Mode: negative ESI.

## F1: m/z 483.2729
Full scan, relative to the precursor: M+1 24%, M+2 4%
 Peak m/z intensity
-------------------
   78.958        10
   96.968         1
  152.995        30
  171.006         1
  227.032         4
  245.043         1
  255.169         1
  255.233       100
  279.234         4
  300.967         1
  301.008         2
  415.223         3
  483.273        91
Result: Lipid: LPG 16:0 (C22H45O9P, [M-H]-). Branching and the place of the chain on the backbone are not determined. RT 590 s. Energy setting: 40.
Annotated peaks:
483.273 = C22H44O9P- precursor
152.995 = C3H6O5P-
78.958 = O3P-

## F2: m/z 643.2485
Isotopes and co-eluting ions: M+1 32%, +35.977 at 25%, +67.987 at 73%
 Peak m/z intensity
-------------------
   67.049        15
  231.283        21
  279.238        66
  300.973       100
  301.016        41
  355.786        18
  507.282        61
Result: Not annotated. RT 543 s. Energy setting: 40.

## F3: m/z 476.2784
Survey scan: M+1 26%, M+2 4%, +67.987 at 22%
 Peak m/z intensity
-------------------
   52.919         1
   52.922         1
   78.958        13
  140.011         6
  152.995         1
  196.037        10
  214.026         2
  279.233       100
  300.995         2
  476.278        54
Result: lysophosphatidylethanolamine; LPE 18:2; C23H44NO7P; [M-H]-. RT 536 s. Energy setting: 40.
Annotated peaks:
476.278 = C23H43NO7P- precursor
196.037 = C5H11NO5P-
140.011 = C2H7NO4P-
78.958 = O3P-

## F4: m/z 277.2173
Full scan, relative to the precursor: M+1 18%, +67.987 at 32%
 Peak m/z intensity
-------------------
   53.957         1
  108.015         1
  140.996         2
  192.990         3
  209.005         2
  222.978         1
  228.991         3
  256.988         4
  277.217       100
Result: Unassigned. RT 585 s. Energy setting: 40.

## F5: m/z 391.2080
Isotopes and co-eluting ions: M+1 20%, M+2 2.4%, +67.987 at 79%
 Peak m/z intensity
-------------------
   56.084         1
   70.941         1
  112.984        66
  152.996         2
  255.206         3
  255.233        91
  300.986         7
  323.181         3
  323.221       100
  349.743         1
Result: Unassigned. RT 621 s. Energy setting: 40.

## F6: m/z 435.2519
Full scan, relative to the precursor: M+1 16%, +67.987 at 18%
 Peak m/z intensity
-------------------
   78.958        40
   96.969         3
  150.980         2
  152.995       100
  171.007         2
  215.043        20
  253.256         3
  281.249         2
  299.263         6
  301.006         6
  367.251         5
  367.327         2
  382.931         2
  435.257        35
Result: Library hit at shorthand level: LPA 18:1 | C21H41O7P | [M-H]-. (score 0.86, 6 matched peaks). RT 617 s. Energy setting: 40.
Annotated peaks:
152.995 = C3H6O5P-
96.969 = H2O4P-
78.958 = O3P-

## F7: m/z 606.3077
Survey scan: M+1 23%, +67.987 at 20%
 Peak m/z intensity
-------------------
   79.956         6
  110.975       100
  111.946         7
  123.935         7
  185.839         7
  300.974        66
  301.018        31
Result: No confident match or formula. RT 576 s. Energy setting: 40.

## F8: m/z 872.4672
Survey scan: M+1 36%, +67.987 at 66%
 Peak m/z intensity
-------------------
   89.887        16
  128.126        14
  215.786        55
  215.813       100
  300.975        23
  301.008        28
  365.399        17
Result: No confident match or formula. RT 513 s. Energy setting: 40.

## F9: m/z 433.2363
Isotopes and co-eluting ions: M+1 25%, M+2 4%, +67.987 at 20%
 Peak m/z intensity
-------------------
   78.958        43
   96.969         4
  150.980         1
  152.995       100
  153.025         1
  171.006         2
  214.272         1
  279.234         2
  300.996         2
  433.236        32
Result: Likely formula C21H39O7P ([M-H]-, ion C21H38O7P-). RT 569 s. Energy setting: 40.
Annotated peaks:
433.236 = C21H38O7P- precursor
152.995 = C3H6O5P-
78.958 = O3P-

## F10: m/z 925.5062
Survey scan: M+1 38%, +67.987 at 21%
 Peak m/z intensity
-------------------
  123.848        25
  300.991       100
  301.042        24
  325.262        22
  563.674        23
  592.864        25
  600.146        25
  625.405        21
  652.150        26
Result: Unknown. RT 439 s. Energy setting: 40.

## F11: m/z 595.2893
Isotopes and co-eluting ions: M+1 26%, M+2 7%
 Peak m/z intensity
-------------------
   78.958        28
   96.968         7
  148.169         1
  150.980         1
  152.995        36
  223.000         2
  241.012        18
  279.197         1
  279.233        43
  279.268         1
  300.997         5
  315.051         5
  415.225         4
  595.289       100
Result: Lipid LPI 18:2 (C27H49O12P, [M-H]-), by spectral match. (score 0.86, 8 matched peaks). RT 560 s. Energy setting: 40.
Annotated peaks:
595.289 = C27H48O12P- precursor
223.000 = C6H8O7P-
152.995 = C3H6O5P-
150.980 = C3H4O5P-
96.968 = H2O4P-
78.958 = O3P-

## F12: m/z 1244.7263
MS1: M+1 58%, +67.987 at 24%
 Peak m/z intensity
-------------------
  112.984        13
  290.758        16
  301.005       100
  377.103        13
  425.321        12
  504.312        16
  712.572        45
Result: No confident match or formula. RT 555 s. Energy setting: 40.

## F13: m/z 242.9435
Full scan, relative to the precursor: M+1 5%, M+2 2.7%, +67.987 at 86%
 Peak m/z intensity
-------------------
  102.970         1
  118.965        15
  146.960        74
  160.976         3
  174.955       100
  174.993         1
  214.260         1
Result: Unknown. RT 505 s. Energy setting: 40.

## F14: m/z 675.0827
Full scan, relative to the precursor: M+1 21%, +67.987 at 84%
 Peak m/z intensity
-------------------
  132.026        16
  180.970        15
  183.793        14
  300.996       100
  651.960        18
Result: Unknown. RT 513 s. Energy setting: 40.

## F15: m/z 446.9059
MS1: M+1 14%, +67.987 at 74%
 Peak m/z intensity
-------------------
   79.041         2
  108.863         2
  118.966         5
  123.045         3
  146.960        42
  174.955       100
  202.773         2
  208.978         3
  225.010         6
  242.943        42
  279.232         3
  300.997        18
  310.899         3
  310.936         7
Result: No annotation. RT 555 s. Energy setting: 40.

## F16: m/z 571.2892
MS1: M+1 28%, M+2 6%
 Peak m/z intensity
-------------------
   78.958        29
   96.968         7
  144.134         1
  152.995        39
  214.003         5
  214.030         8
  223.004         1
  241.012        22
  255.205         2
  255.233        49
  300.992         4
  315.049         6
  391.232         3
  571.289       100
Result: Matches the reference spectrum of LPI 16:0: C25H49O12P, ion [M-H]-. Branching and the place of the chain on the backbone are not determined. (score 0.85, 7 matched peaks). RT 589 s. Energy setting: 40.
Annotated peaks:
571.289 = C25H48O12P- precursor
152.995 = C3H6O5P-
96.968 = H2O4P-
78.958 = O3P-

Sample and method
Species: Triticum aestivum
MS platform: Thermo Q Exactive HF-X Orbitrap
Sample: material: grain; strain: Zhoumai 22; method: negative polarity, C18; extract: 80% methanol; chromatography: Reversed phase; Thermo Hypersil GOLD C18 (100 x 2.1mm, 1.9um); sample source: wheat grains
Data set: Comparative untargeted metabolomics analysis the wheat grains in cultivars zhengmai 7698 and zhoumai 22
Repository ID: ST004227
